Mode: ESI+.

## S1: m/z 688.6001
135.1158 10
147.1157 19
161.1313 24
163.1457 10
175.1480 15
203.1777 10
215.1785 12
243.2099 16
257.2254 17
259.2402 12
303.2315 39
360.3510 28
367.3323 38
369.3505 614 C27H45+
638.5845 11
640.6255 999
658.6684 17
671.5737 309 C47H75O2+ loss of NH3
Annotation: cholesteryl ester; CE 20:5; C47H74O2; [M+NH4]+. The chain is known only by its carbons and double bonds. Elutes at 9.2 min.

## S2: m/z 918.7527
203.1795 8
267.2107 5
269.2262 10 C20H29+
285.2208 8
287.2366 13 C20H31O+
335.2576 8
337.2732 29 C21H37O3+
339.2892 5
571.4697 14 C37H63O4+
573.4847 27 C37H65O4+
575.5013 25 C37H67O4+
577.5156 9
595.4697 7
597.4863 223 C39H65O4+
599.5015 136 C39H67O4+
601.5161 5
619.4682 11 C41H63O4+
621.4860 90 C41H65O4+
623.5017 94 C41H67O4+
625.5154 12 C41H69O4+
851.7087 10 C55H95O6+ loss of C4H5N
868.7360 42 C55H98NO6+ loss of C4H2
869.7157 7
883.7400 41 C59H97NO4+•
886.7484 48
901.7264 106 C59H97O6+ loss of NH3
915.8042 12
918.7500 999 C59H100NO6+ precursor
Annotation: triacylglycerol; TG 56:9; C59H96O6; [M+NH4]+. Sum composition; the individual chains are not resolved. Elutes at 9.9 min.

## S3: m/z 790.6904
184.0730 51
261.2208 13 C18H29O+
369.3512 28 C27H45+
491.4070 38 C31H55O4+
493.4230 93 C31H57O4+
495.4393 118 C31H59O4+
517.4229 96 C33H57O4+
519.4380 39 C33H59O4+
521.4531 9
545.4546 66 C35H61O4+
547.4687 25 C35H63O4+
549.4857 8
573.4854 93 C37H65O4+
575.4991 38 C37H67O4+
601.5157 29 C39H69O4+
603.5316 8
682.6100 9
755.6521 10
758.5665 293
773.6616 35 C49H89O6+ loss of NH3
788.1616 5
790.6884 999 C49H92NO6+ precursor
Annotation: triacylglycerol; TG 46:3; C49H88O6; [M+NH4]+. Only the total of carbons and double bonds is known. Elutes at 9.7 min.

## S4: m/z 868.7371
243.2100 6
261.2211 16 C18H29O+
311.2572 7
337.2735 9
519.4404 6
521.4544 8
545.4551 5
547.4706 24 C35H63O4+
549.4833 9
569.4535 18 C37H61O4+
571.4715 184 C37H63O4+
573.4867 266 C37H65O4+
575.5020 40 C37H67O4+
577.5189 7
595.4701 46 C39H63O4+
597.4869 163 C39H65O4+
599.5015 36 C39H67O4+
601.5171 8
623.5014 7
792.7025 32 C49H94NO6+ loss of C6H4
804.7039 28 C50H94NO6+ loss of C5H4
833.6979 19 C55H93O5+ loss of H2O + NH3
836.6063 5
836.7629 42
851.7104 175 C55H95O6+ loss of NH3
865.9541 11
868.7343 999 C55H98NO6+ precursor
Annotation: Level 3: TG 52:6 | C55H94O6 | [M+NH4]+. Elutes at 9.8 min.

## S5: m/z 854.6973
184.0728 347 C5H15NO4P+
185.0761 13
467.4016 7
517.4240 16
521.4537 6
575.5005 7
597.4871 15
601.5150 7
603.5315 7
623.4976 8
625.5168 26 C34H74O7P+
640.6234 20
680.6176 115
684.6037 11
702.5980 8
747.4935 12
749.5092 27
749.6002 7
758.5656 248
784.5806 254
794.5673 8
795.6329 9
806.5645 130
806.6946 13
808.5797 341
808.6462 9
808.7102 13
812.6122 647
851.9669 14
854.6949 999 C50H97NO7P+ precursor
Annotation: [M+H]+ of PC O-42:3, C50H96NO7P (rule-based lipid annotation). Only the total of carbons and double bonds is known. Elutes at 9.2 min.

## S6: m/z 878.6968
184.0730 216 C5H15NO4P+
686.6427 15
722.7087 6
782.5655 31
786.5970 168
810.5964 186
829.5518 7
829.7086 412
878.6984 999 C52H97NO7P+ precursor
Annotation: Lipid: PC O-44:5 (C52H96NO7P, [M+H]+). Elutes at 9.1 min.

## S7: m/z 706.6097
135.1161 17
147.1152 23
149.1310 15
161.1315 24
175.1480 17
189.1628 13
203.1789 10
233.2247 13
243.2096 20
247.2410 11
257.2232 13
259.2386 11
264.2678 58 C18H34N+
273.2571 10
287.2718 13
303.2296 38
329.2126 21
360.3503 143
367.3338 89 C27H43+
369.3506 999 C27H45+
384.3338 12
515.4105 37
628.6429 11
646.6445 139
664.6456 466
671.5740 147 C47H75O2+ loss of H2O + NH3
706.6121 78 C47H80NO3+ precursor
Annotation: [M+NH4]+ of CE 20:4;O, C47H76O3. Confidence 0.93. Elutes at 9.3 min.

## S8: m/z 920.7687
203.1787 9
263.2360 5
269.2254 11
287.2361 19 C20H31O+
337.2732 27 C21H37O3+
339.2896 7
573.4856 22 C37H65O4+
575.4973 9
597.4858 20 C39H65O4+
599.5016 325 C39H67O4+
601.5157 67 C39H69O4+
603.5330 45 C39H71O4+
621.4855 26 C41H65O4+
623.5021 153 C41H67O4+
625.5161 38 C41H69O4+
647.5015 14 C43H67O4+
649.5134 10
879.7301 9
885.7270 16 C59H97O5+ loss of H2O + NH3
896.7607 53
897.7479 9
903.7407 138 C59H99O6+ loss of NH3
914.8041 94
917.8129 14
920.7637 999 C59H102NO6+ precursor
Annotation: [M+NH4]+ of TG 56:8, C59H98O6 (rule-based lipid annotation). Sum composition; the individual chains are not resolved. Elutes at 10.0 min.

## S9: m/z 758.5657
184.0730 263 C5H15NO4P+
492.4050 10
529.4599 26 C35H61O3+
575.5007 6
599.5056 6
673.6246 6
688.5993 199
756.1371 5
758.5692 999 C42H81NO8P+ precursor
Annotation: Lipid: PC 34:2 (C42H80NO8P, [M+H]+). Elutes at 9.0 min.

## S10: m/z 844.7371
245.2256 8
261.2205 15
263.2363 24
285.2409 9
319.2600 7
337.2711 9
481.4228 12
545.4547 149 C35H61O4+
547.4684 730 C35H63O4+
549.4860 110 C35H65O4+
571.4691 50 C37H63O4+
573.4853 302 C37H65O4+
575.4996 21
599.5003 518 C39H67O4+
601.5156 90 C39H69O4+
754.6890 24
809.6979 29
827.7083 300 C53H95O6+ loss of NH3
842.0264 21
844.7324 999 C53H98NO6+ precursor
Annotation: triacylglycerol; TG 50:4; C53H94O6; [M+NH4]+. Sum composition; the individual chains are not resolved. Elutes at 10.0 min.

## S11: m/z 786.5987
184.0729 260 C5H15NO4P+
599.4966 8
628.6432 5
634.6411 14
646.6487 58 C43H84NO2+
652.6571 16
664.6570 13
686.5539 22
686.6394 195
722.6243 19
722.7068 54
723.4860 12
782.5661 325
784.0812 6
786.5994 999 C44H85NO8P+ precursor
Annotation: [M+H]+ of PC 36:2, C44H84NO8P (rule-based lipid annotation). Elutes at 9.1 min.

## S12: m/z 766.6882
184.0728 196
185.0754 8
467.4089 196 C29H55O4+
493.4229 211 C31H57O4+
495.4391 114 C31H59O4+
521.4544 245 C33H61O4+
523.4686 40 C33H63O4+
549.4854 219 C35H65O4+
577.5132 79
602.5137 12
749.6642 7
760.5810 685
766.6890 999 C47H92NO6+ precursor
Annotation: [M+NH4]+ of TG 44:1, C47H88O6 (rule-based lipid annotation). Sum composition; the individual chains are not resolved. Elutes at 9.8 min.

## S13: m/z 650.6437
252.2673 28
264.2685 374 C18H34N+
278.2839 50 C19H36N+
282.2783 47 C18H36NO+
602.6238 19
614.6215 81 C42H80NO+ loss of 2 H2O
632.6326 999 C42H82NO2+ loss of H2O
650.6417 226 C42H84NO3+ precursor
Annotation: Cer 18:1;O2/24:0, C42H83NO3, [M+H]+; ceramide by its class-specific fragments. Elutes at 8.9 min.

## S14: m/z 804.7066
285.2420 10
413.2625 13
414.2694 11
493.4234 307 C31H57O4+
495.4385 233 C31H59O4+
505.4259 19
507.4388 43 C32H59O4+
509.4565 30
519.4374 262 C33H59O4+
521.4550 344 C33H61O4+
522.5217 13
523.4708 13
531.4423 15
545.4507 25
547.4696 343 C35H63O4+
549.4863 159 C35H65O4+
559.4727 25
561.4857 13
575.5012 352 C37H67O4+
577.5134 19
603.5351 42 C39H71O4+
745.6316 13
771.6427 137
775.6768 25
781.5394 15
781.6901 11
787.6864 18
792.7049 999
804.7036 485 C50H94NO6+ precursor
Annotation: Ion formula C50H94NO6+; adduct and structure open. Class: Glycerolipids. Confidence 0.99. Elutes at 9.8 min.

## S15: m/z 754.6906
67.0599 9
85.1009 20 C6H13+
88.1126 20 C5H14N+
123.1157 38 C9H15+
137.1302 40
147.1148 13
149.1322 39 C11H17+
161.1327 34 C12H17+
163.1500 14
177.1637 21 C13H21+
184.0719 79
189.1603 15
203.1772 15
215.1784 31 C16H23+
243.2128 12
259.2419 43 C19H31+
298.2691 64
313.3107 28 C20H41O2+
353.3217 10
409.3760 81
409.3971 48
467.4151 63
467.4374 23
481.4234 293 C30H57O4+
495.4402 257 C31H59O4+
509.4435 60
509.4690 84
537.4949 236
551.5052 75 C35H67O4+
565.5153 57 C36H69O4+
706.4913 42
706.5213 14
706.5733 113
706.6438 182
750.5536 488
754.6867 999 C46H92NO6+ precursor
Annotation: [M+NH4]+ of TG 43:0, C46H88O6 (rule-based lipid annotation). Elutes at 10.0 min.

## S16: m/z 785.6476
124.9979 12
184.0724 506 C5H15NO4P+
185.0737 26
252.2669 17
264.2668 205 C18H34N+
282.2769 37
341.3029 117 C21H41O3+
368.3840 10
391.2789 13
413.2664 55
450.3584 14
478.3903 16
478.4124 12
491.4062 16
601.5013 28
602.6236 23
607.5623 275
614.6186 93 C42H80NO+
620.6218 73
632.6284 999
638.6475 139
642.5196 10
642.5891 33
642.6139 43
724.5852 17
725.5076 29
785.6456 295 C45H90N2O6P+ precursor
Annotation: sphingomyelin; SM 40:2;O2; C45H89N2O6P; [M+H]+. Sum composition; the individual chains are not resolved. Elutes at 8.9 min.

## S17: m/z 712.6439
155.1416 8
165.0907 40 C10H13O2+
183.1745 14
211.2075 10
215.1863 7
233.2283 7
239.2366 14
257.2240 9
277.2179 14
295.2245 44 C18H31O3+
313.2807 7
365.3172 12
367.3326 24
369.3501 178 C27H45+
371.3505 8
383.3403 6
411.3499 73
429.2410 15
429.2917 6
429.3292 9
429.3714 160
439.3754 561 C27H51O4+
467.4066 244 C29H55O4+
467.4447 7
495.2706 10
495.4388 246 C31H59O4+
523.4695 125 C33H63O4+
551.5028 196 C35H67O4+
579.5359 14
663.5714 12
673.5905 22
708.4963 18
708.6210 266
708.7402 28
710.3469 7
712.6401 999 C43H86NO6+ precursor
Annotation: Lipid: TG 40:0 (C43H82O6, [M+NH4]+). Sum composition; the individual chains are not resolved. Elutes at 9.5 min.

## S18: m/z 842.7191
261.2197 12
519.4386 12
521.4540 16 C33H61O4+
543.4383 29 C35H59O4+
545.4551 169 C35H61O4+
547.4701 146 C35H63O4+
571.4706 44 C37H63O4+
573.4866 13 C37H65O4+
597.4863 99 C39H65O4+
599.5009 65 C39H67O4+
601.5143 5
799.6763 6
807.6790 12
816.7036 54 C51H94NO6+ loss of C2H2
821.6595 324
825.6938 96 C53H93O6+ loss of NH3
840.0170 7
842.7178 999 C53H96NO6+ precursor
Annotation: Level 3: TG 50:5 | C53H92O6 | [M+NH4]+. Elutes at 9.8 min.

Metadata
Species: Homo sapiens
Study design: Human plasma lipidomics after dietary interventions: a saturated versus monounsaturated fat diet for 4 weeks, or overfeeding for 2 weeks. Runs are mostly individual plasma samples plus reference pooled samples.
Run details: material: plasma
Title: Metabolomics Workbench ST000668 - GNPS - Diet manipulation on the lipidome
